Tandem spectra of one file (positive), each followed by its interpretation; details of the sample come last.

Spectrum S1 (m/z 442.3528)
271.154 100 C14H23O5+ loss of C11H25N
121.065 61 C8H9O+
89.060 52
442.356 45 C25H48NO5+ (precursor)
165.091 32 C10H13O2+
133.086 30
397.297 26
270.242 25 C16H32NO2+ loss of C9H16O3
95.086 13 C7H11+
85.101 13 C6H13+
93.070 13 C7H9+
109.101 12 C8H13+
81.070 11 C6H9+
199.133 11 C11H19O3+
121.101 10 C9H13+
163.076 9 C10H11O2+
133.101 9 C10H13+
107.086 9 C8H11+
122.068 9
109.065 9 C7H9O+
119.086 9 C9H11+
147.116 9 C11H15+
Assignment: Ion formula C25H48NO5+; adduct and structure open. (p = 0.99). Retention time: 10.8 min.

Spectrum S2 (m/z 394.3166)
195.123 100 C8H19O5+ loss of C12H25NO
89.060 94 C4H9O2+
377.327 81
85.101 62 C6H13+
133.086 56 C6H13O3+
85.065 39 C5H9O+
177.112 14 C8H17O4+
151.096 9 C6H15O4+
87.044 9 C4H7O2+
81.070 7 C6H9+
107.070 7 C4H11O3+
113.096 6 C7H13O+
149.023 6
101.060 6 C5H9O2+
163.075 6 C10H11O2+
97.101 5 C7H13+
227.201 5
313.665 5
83.086 5 C6H11+
163.097 5 C7H15O4+
99.117 4
103.039 4
Assignment: Likely formula C20H40O6 ([M+NH4]+, ion C20H44NO6+). (p = 0.96). Retention time: 10.9 min.

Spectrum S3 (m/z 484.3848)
89.060 100 C4H9O2+
133.086 53 C6H13O3+
85.101 26 C6H13+
177.112 17 C8H17O4+
467.358 17 C24H51O8+ loss of NH3
95.086 12 C7H11+
327.202 11 C14H31O8+ loss of C10H23N
229.217 10 C14H29O2+
107.086 6 C8H11+
273.243 6
109.101 5 C8H13+
117.091 5 C6H13O2+
83.086 5 C6H11+
119.085 5 C9H11+
151.113 5 C10H15O+
313.659 5
157.101 5 C12H13+
239.148 5
109.065 4 C7H9O+
85.065 4
87.044 4
93.070 4
Assignment: Likely formula C24H50O8 ([M+NH4]+, ion C24H54NO8+). Likely class: Organooxygen compounds. (p = 0.97). Retention time: 10.4 min.
Ranked candidates for C24H50O8 [M+NH4]+: CCCCCCCCCCOCCOCCOCCOCCOCCOCCOCCO (50%); none of these (50%)

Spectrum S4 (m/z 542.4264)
89.060 100 C4H9O2+
133.086 45 C6H13O3+
85.101 25 C6H13+
131.107 15 C7H15O2+
177.113 14 C8H17O4+
229.216 14 C14H29O2+
371.226 9
239.148 8
87.044 7 C4H7O2+
273.244 5 C16H33O3+
83.086 4 C6H11+
525.399 4
287.258 3
221.138 3
185.190 3
Assignment: Likely formula C27H56O9 ([M+NH4]+, ion C27H60NO9+). Likely class: Organooxygen compounds. (p = 0.97). Retention time: 10.6 min.

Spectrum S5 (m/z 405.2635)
149.024 100 C8H5O3+
156.102 25
127.112 24 C8H15O+
109.101 23 C8H13+
405.259 18
167.034 10 C8H7O4+
83.086 6 C6H11+
212.165 4
81.070 4 C6H9+
95.086 4
Assignment: Likely formula C24H36O5 ([M+H]+, ion C24H37O5+). Likely class: Benzene and substituted derivatives. (p = 0.94). Retention time: 10.5 min.
Ranked candidates for C24H36O5 [M+H]+: 2-O-octanoyl 1-O-octyl benzene-1,2-dicarboxylate, CCCCCCCCOC(=O)c1ccccc1C(=O)OC(=O)CCCCCCC (7%); CCCCC(CC)COC(=O)c1ccccc1C(=O)OCC(CC)CCC(C)=O (in silico) (5%); CCCCCCCCOC(=O)c1ccccc1C(=O)OCCCCCCCC=O (in silico) (3%); none of these (85%)

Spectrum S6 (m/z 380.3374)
89.060 100
195.123 24 C8H19O5+ loss of C12H27N
85.101 23 C6H13+
229.217 13
133.086 13
131.107 12 C7H15O2+
363.311 12 C20H43O5+ loss of NH3
287.259 9 C17H35O3+ loss of C3H11NO2
87.044 6 C4H7O2+
83.086 4 C6H11+
107.070 3
Assignment: 3,6,9,12-Tetraoxatetracosan-1-ol, CCCCCCCCCCCCOCCOCCOCCOCCO or a close isomer (C20H42O5, [M+NH4]+). Likely class: Organooxygen compounds. (p = 0.92). Retention time: 10.9 min.
Ranked candidates for C20H42O5 [M+NH4]+: 3,6,9,12-Tetraoxatetracosan-1-ol, CCCCCCCCCCCCOCCOCCOCCOCCO (33%); CCCCCCCCCCOCCOCCOCC(C)OCC(C)O (in silico) (7%); none of these (60%)

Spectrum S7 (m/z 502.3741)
89.060 100
121.065 71 C8H9O+
133.086 64
199.133 54 C11H19O3+
359.207 46 C18H31O7+ loss of C9H21N
165.091 45 C10H13O2+
175.148 35 C13H19+
291.232 33
135.117 31 C10H15+
485.348 26 C27H49O7+ loss of NH3
85.101 19 C6H13+
149.096 18 C10H13O+
193.159 16 C13H21O+
147.081 15 C10H11O+
209.117 15 C12H17O3+
133.101 14 C10H13+
177.112 14
247.206 14 C17H27O+
93.070 13 C7H9+
135.081 10 C9H11O+
119.086 8 C9H11+
99.044 8 C5H7O2+
Assignment: Ion formula C27H52NO7+; adduct and structure open. Likely class: Benzene and substituted derivatives. (p = 1.00). Retention time: 10.8 min.

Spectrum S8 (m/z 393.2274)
149.023 100 C8H5O3+
89.060 34
171.102 34 C9H15O3+
81.070 22 C6H9+
85.101 20 C6H13+
172.105 17
133.086 17
109.101 17 C8H13+
95.086 16 C7H11+
103.075 15 C5H11O2+
375.274 12
123.080 11 C8H11O+
375.231 11
107.085 11 C8H11+
147.117 10 C11H15+
163.076 9 C10H11O2+
159.117 8 C12H15+
177.127 8 C12H17O+
119.086 8 C9H11+
149.132 8 C11H17+
115.076 8 C6H11O2+
123.117 8 C9H15+
Assignment: Likely formula C22H32O6 ([M+H]+, ion C22H33O6+). (p = 0.94). Retention time: 10.7 min.

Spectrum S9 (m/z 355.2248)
199.073 100 C6H16O5P+ loss of C10H20O
355.226 33 C16H36O6P+ (precursor)
255.136 25 C10H24O5P+ loss of C6H12O
98.984 24 H4O4P+
83.086 21 C6H11+
101.096 21 C6H13O+
143.011 18 C2H8O5P+
299.163 12 C12H28O6P+ loss of C4H8
95.085 9 C7H11+
109.101 9 C8H13+
337.218 9
125.000 8 C2H6O4P+
324.328 6
81.070 5 C6H9+
121.101 5 C9H13+
89.060 4 C4H9O2+
123.117 4 C9H15+
287.160 4
107.086 4
338.287 3
Assignment: Likely formula C16H35O6P ([M+H]+, ion C16H36O6P+). Likely class: Organic phosphoric acids and derivatives. (p = 0.97). Retention time: 10.4 min.
Ranked candidates for C16H35O6P [M+H]+: CCCCOCCOP(=O)(OCCCC)OCCOCCCC (in silico) (22%); none of these (78%)

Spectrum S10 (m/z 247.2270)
89.060 100
107.070 66 C4H11O3+ loss of C10H20
124.087 58
85.101 46 C6H13+ loss of C8H18O3
229.159 23
145.101 6
159.117 6
229.195 5
187.148 5
187.112 5
95.086 5 C7H11+ loss of C7H20O3
189.127 4
81.070 4 C6H9+ loss of C8H22O3
201.165 4
173.133 4
119.086 3
131.086 3
Assignment: Likely formula C14H30O3 ([M+H]+, ion C14H31O3+). (p = 0.97). Retention time: 10.5 min.
Ranked candidates for C14H30O3 [M+H]+: 2-(2-decoxyethoxy)ethanol, CCCCCCCCCCOCCOCCO (37%); none of these (63%)

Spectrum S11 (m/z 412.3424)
95.049 100 C6H7O+
221.154 80 C14H21O2+ loss of C10H25NO2
113.060 66 C6H9O2+
223.169 32 C14H23O2+ loss of C10H23NO2
97.065 31 C6H9O+
239.165 30 C14H23O3+ loss of C10H23NO
121.101 29 C9H13+
367.285 28 C22H39O4+ loss of C2H7N
203.143 23 C14H19O+
395.262 19
185.132 11 C14H17+
109.101 9 C8H13+
161.133 8 C12H17+
145.101 8 C11H13+
81.070 7 C6H9+
163.111 7 C11H15O+
129.127 6 C8H17O+
85.065 6 C5H9O+
175.148 6 C13H19+
119.085 6 C9H11+
159.117 6 C12H15+
95.086 6 C7H11+
Assignment: Ion formula C24H46NO4+; adduct and structure open. (p = 0.92). Retention time: 10.9 min.

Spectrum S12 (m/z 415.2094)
415.207 100 C22H32NaO6+ (precursor)
119.086 75 C9H11+
303.084 13 C14H16NaO6+ loss of C8H16
121.065 9 C8H9O+
135.080 8 C9H11O+
155.068 8 C6H12NaO3+
272.158 8
107.085 6 C8H11+
93.070 6 C7H9+
271.153 5 C14H23O5+ loss of C8H9NaO
109.101 5 C8H13+
81.070 5 C6H9+
89.059 5
95.085 5 C7H11+
201.148 5
165.091 4 C10H13O2+
122.068 4
133.101 4 C10H13+
301.141 4 C16H22NaO4+ loss of C6H10O2
121.101 3 C9H13+
166.094 3
91.054 3
Assignment: Likely formula C22H32O6 ([M+Na]+, ion C22H32NaO6+). (p = 0.92). Retention time: 10.7 min.

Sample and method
Source given for the study: environmental samples
Mass spectrometer: Q Exactive
Setting: coral reef
Material: reef water dissolved organic matter
Dataset: Moorea2021 Diel PearlJam Recharge
MassIVE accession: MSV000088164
